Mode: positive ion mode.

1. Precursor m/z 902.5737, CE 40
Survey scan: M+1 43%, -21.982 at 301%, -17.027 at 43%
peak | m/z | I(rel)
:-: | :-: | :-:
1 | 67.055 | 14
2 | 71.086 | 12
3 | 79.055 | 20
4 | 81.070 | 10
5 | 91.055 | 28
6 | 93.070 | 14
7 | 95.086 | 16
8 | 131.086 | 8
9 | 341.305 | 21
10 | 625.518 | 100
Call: Assigned ions: 341.305 C21H41O3+, 91.055 C7H7+, 79.055 C6H7+. Likely formula C47H81O13P ([M+NH4]+, ion C47H85NO13P+). Retention 5.6 min.

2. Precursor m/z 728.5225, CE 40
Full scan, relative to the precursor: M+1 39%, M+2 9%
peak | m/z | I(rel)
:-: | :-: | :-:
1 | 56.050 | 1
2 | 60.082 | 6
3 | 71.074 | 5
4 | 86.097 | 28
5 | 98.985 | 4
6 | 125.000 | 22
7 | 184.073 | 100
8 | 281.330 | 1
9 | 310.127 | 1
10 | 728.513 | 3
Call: Assigned ions: 184.073 C5H15NO4P+, 86.097 C5H12N+. [M+H]+ of PC 32:3, C40H74NO8P (rule-based lipid annotation). Only the total of carbons and double bonds is known. Retention 5.1 min.

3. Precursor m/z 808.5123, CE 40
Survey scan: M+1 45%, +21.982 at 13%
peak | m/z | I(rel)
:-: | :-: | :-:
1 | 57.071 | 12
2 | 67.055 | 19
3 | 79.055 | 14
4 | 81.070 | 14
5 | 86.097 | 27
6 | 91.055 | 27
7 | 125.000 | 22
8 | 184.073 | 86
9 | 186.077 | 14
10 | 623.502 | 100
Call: Lipid: PS 38:6 (C44H74NO10P, [M+H]+). Sum composition; the individual chains are not resolved. Retention 5.0 min.

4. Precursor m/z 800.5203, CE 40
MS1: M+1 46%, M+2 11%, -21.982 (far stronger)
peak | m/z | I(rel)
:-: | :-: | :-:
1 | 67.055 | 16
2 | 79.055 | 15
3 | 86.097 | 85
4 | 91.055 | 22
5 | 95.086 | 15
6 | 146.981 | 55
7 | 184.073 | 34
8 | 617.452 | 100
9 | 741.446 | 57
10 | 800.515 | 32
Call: Peaks explained: 741.446 C41H67NaO8P+, 86.097 C5H12N+. Likely formula C44H76NO8P ([M+Na]+, ion C44H76NNaO8P+). Retention 4.8 min.

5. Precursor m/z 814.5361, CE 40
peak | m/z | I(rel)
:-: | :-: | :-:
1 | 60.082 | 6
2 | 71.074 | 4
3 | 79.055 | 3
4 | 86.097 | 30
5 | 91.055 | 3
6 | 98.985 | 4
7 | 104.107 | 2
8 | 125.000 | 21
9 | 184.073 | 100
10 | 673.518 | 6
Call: The ion is C45H78NNaO8P+. This ion alone may not settle the call. Retention 6.0 min.

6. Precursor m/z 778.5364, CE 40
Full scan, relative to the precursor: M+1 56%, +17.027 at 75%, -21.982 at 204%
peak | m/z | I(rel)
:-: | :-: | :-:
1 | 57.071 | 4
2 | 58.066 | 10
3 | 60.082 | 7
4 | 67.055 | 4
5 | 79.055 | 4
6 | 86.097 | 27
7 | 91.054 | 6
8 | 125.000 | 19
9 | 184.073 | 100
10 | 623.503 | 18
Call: Assigned ions: 184.073 C5H15NO4P+, 86.097 C5H12N+. Likely formula C44H76NO8P ([M+H]+, ion C44H77NO8P+). Retention 6.8 min.

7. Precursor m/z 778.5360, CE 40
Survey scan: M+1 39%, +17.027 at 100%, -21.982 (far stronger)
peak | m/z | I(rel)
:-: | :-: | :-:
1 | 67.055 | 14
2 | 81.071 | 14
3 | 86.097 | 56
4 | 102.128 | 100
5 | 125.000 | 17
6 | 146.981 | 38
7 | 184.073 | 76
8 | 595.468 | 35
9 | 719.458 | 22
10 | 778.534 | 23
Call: Fragment formulas: 146.981 C2H5NaO4P+, 102.128 C6H16N+, 86.097 C5H12N+. Likely formula C42H78NO8P ([M+Na]+, ion C42H78NNaO8P+). Retention 5.6 min.

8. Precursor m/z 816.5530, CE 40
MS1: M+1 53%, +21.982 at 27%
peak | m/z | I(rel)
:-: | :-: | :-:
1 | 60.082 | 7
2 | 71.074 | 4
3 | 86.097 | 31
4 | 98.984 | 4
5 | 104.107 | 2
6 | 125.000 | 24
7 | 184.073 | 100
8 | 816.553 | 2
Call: Precursor ion composition C47H79NO8P+; no structure assigned. Retention 5.0 min.

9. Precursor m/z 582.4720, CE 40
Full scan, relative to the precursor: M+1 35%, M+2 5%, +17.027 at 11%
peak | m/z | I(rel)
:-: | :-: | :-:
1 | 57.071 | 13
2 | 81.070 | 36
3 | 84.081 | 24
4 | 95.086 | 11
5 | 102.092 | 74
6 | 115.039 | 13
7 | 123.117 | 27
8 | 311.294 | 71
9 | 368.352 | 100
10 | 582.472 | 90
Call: Peaks explained: 368.352 C23H46NO2+, 311.294 C20H39O2+, 102.092 C5H12NO+. The ion is C34H64NO6+. Retention 5.9 min.

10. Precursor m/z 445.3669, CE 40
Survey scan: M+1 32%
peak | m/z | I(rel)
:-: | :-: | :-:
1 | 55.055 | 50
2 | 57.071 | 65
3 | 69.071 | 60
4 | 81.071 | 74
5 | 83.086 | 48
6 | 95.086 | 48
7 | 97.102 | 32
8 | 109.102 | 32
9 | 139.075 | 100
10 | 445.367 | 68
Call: Peaks explained: 139.075 C8H11O2+, 81.071 C6H9+, 69.071 C5H9+, 57.071 C4H9+. The ion is C29H49O3+. Retention 5.5 min.

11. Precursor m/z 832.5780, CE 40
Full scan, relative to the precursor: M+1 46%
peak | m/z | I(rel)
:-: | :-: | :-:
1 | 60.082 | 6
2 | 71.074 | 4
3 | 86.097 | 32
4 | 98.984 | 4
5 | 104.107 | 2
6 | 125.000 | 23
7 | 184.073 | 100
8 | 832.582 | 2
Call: Assigned ions: 184.073 C5H15NO4P+, 125.000 C2H6O4P+, 86.097 C5H12N+, 60.082 C3H10N+. Lipid PC 40:7 (C48H82NO8P, [M+H]+); chains and positions are not fixed. Retention 6.6 min.

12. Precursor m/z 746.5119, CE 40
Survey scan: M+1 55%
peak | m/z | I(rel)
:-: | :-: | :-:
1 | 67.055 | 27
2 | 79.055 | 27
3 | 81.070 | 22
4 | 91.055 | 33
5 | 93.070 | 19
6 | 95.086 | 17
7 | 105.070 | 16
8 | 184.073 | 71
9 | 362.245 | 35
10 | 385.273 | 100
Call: Fragments: 362.245 C18H37NO4P+, 184.073 C5H15NO4P+, 91.055 C7H7+, 67.055 C5H7+. The ion is C43H73NO7P+. Retention 6.0 min.

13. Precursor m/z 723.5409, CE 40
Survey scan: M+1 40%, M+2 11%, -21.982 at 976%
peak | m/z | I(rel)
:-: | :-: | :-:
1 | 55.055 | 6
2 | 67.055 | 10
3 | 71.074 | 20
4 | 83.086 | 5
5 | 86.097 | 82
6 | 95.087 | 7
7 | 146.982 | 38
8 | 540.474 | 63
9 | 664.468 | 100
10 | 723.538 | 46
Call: Main product ions: 664.468 C36H68NNaO6P+, 95.087 C7H11+, 86.097 C5H12N+, 83.086 C6H11+, 67.055 C5H7+, 55.055 C4H7+. Likely formula C39H77N2O6P ([M+Na]+, ion C39H77N2NaO6P+). Retention 5.0 min.

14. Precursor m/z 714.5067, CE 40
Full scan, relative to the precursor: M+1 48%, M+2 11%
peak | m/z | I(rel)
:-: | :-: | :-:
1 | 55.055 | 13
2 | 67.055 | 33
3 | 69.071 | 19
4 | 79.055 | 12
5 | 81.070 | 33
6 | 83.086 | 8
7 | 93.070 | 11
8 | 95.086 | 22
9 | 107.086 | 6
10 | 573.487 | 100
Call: Assigned ions: 573.487 C37H65O4+, 95.086 C7H11+, 81.070 C6H9+, 69.071 C5H9+, 67.055 C5H7+, 55.055 C4H7+. Lipid: PE 34:3 (C39H72NO8P, [M+H]+). Only the total of carbons and double bonds is known. Retention 5.9 min.

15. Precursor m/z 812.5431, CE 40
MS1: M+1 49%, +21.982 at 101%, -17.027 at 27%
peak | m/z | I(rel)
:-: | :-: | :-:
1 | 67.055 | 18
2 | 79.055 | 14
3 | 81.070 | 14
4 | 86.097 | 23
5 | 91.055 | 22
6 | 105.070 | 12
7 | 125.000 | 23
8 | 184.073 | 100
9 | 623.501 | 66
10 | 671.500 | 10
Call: Peaks explained: 184.073 C5H15NO4P+, 125.000 C2H6O4P+, 91.055 C7H7+, 86.097 C5H12N+, 79.055 C6H7+, 67.055 C5H7+. The ion is C44H79NO10P+. Retention 5.2 min.

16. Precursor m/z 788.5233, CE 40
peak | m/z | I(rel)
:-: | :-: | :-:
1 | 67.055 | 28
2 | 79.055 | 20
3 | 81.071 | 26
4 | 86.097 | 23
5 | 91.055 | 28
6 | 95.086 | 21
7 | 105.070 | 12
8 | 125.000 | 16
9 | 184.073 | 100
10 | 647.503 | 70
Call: Fragments: 184.073 C5H15NO4P+, 91.055 C7H7+, 81.071 C6H9+, 67.055 C5H7+. The ion is C45H75NO8P+. Class: Glycerophospholipids. Retention 6.4 min.

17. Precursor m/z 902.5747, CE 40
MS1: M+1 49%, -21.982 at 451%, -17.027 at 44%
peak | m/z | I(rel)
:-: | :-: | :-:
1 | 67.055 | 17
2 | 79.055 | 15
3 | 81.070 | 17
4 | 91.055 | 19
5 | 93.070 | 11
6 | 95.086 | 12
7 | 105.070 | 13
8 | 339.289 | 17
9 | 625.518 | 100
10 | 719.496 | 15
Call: Main product ions: 339.289 C21H39O3+, 91.055 C7H7+, 81.070 C6H9+. Likely formula C47H81O13P ([M+NH4]+, ion C47H85NO13P+). Retention 5.2 min.

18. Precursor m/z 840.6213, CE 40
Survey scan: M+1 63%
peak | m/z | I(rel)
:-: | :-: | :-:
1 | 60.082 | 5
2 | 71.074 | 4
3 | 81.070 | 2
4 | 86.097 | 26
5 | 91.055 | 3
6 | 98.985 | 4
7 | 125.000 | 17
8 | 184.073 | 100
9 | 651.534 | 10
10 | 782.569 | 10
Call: Not annotated. Retention 6.8 min.

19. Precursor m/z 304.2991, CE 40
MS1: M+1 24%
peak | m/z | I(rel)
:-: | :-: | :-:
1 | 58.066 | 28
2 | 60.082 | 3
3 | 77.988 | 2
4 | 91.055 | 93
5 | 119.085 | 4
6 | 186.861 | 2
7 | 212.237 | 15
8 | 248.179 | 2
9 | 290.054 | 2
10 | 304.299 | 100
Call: Fragment formulas: 212.237 C14H30N+, 119.085 C9H11+, 91.055 C7H7+, 58.066 C3H8N+. The ion is C21H38N+. Class: Benzene and substituted derivatives. Retention 5.5 min.

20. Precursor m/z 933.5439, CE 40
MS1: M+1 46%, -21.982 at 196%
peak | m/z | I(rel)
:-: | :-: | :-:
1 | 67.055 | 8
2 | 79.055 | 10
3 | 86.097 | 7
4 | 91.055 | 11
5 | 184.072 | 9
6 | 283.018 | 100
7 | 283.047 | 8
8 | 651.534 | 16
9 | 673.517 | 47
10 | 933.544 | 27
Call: Peaks explained: 283.047 C12H11O8+, 91.055 C7H7+, 79.055 C6H7+. Lipid PI 40:6 (C49H83O13P, [M+Na]+); chains and positions are not fixed. Retention 6.3 min.

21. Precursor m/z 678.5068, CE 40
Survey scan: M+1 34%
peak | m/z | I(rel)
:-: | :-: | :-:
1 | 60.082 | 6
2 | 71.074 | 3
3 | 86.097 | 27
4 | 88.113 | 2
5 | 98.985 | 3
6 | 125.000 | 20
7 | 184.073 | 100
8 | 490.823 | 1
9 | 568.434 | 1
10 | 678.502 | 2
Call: Assigned ions: 184.073 C5H15NO4P+, 125.000 C2H6O4P+, 86.097 C5H12N+, 60.082 C3H10N+. phosphatidylcholine; PC 28:0; C36H72NO8P; [M+H]+. Only the total of carbons and double bonds is known. Retention 4.9 min.

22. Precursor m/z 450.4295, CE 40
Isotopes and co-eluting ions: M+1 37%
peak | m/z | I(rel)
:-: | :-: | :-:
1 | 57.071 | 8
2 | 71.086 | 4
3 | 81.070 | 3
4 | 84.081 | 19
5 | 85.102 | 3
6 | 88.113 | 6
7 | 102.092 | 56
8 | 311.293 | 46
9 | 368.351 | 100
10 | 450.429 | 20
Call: Main product ions: 368.351 C23H46NO2+, 102.092 C5H12NO+, 88.113 C5H14N+, 84.081 C5H10N+, 71.086 C5H11+, 57.071 C4H9+. The ion is C29H56NO2+. Retention 6.2 min.

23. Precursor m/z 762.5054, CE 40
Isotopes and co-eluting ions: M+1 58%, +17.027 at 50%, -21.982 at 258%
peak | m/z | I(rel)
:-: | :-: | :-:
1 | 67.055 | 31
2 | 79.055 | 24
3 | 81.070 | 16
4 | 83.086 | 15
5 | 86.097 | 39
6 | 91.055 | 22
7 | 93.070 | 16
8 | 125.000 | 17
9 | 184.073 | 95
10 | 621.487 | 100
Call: The ion is C41H74NNaO8P+. This ion alone may not settle the call. Retention 6.2 min.

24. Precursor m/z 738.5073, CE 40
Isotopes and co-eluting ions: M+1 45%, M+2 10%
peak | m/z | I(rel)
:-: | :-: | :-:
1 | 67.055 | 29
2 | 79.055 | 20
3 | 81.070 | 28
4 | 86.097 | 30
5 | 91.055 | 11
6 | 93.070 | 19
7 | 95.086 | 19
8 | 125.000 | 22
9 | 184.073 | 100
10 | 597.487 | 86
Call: Fragment formulas: 184.073 C5H15NO4P+, 86.097 C5H12N+. The ion is C41H73NO8P+. Retention 5.2 min.

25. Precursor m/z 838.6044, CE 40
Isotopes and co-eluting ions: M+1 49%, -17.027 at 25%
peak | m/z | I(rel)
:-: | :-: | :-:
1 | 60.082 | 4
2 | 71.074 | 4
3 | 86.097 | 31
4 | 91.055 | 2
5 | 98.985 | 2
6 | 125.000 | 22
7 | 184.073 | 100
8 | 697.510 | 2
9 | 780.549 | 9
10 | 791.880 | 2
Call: Unassigned. Retention 5.7 min.

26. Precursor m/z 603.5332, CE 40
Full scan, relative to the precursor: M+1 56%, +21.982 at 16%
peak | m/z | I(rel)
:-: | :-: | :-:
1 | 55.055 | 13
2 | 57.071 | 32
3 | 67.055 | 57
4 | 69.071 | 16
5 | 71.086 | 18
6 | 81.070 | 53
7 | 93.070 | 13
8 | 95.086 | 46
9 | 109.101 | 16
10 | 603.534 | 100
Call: Peaks explained: 95.086 C7H11+, 81.070 C6H9+, 67.055 C5H7+, 57.071 C4H9+. Likely formula C39H72O5 ([M+H-H2O]+, ion C39H71O4+). Retention 6.9 min.

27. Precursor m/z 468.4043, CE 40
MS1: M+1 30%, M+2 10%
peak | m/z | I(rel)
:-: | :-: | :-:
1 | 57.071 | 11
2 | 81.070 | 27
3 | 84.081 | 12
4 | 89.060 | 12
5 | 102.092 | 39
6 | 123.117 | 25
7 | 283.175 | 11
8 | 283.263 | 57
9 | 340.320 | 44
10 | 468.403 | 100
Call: Assigned ions: 340.320 C21H42NO2+, 283.263 C18H35O2+, 102.092 C5H12NO+. Precursor ion composition C28H54NO4+; no structure assigned. Retention 5.0 min.

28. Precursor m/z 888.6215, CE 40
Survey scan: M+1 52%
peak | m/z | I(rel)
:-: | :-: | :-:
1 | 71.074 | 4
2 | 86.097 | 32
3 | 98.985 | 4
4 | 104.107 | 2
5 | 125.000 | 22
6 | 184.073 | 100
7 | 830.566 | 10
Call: Unknown. Retention 5.2 min.

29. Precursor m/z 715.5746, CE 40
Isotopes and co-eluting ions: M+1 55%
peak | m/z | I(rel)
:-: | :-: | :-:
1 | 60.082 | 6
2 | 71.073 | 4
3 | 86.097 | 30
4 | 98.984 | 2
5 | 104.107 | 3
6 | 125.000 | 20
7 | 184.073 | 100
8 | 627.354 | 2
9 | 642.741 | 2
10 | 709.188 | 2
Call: Fragments: 184.073 C5H15NO4P+, 125.000 C2H6O4P+, 86.097 C5H12N+, 60.082 C3H10N+. Fragments are those of a sphingomyelin. Mass fits SM 35:2;O2, C40H79N2O6P, as [M+H]+. Retention 5.7 min.

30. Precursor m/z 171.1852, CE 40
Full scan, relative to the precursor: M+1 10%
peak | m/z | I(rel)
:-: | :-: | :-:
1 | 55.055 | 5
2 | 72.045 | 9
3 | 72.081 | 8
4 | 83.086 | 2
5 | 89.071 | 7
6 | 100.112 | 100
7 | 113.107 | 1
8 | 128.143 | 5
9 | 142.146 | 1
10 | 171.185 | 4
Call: Likely formula C10H22N2 ([M+H]+, ion C10H23N2+). Retention 5.5 min.

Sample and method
Sample origin: Mus musculus
Mass spectrometer: Thermo Q Exactive Plus Orbitrap
Sample metadata: material: heart; time: 2 weeks post-surgery; genotype: Fgf21 floxed control (wild type); method: positive ion mode, reversed phase C18; treatment: sham surgery (control); sample source: Heart
Data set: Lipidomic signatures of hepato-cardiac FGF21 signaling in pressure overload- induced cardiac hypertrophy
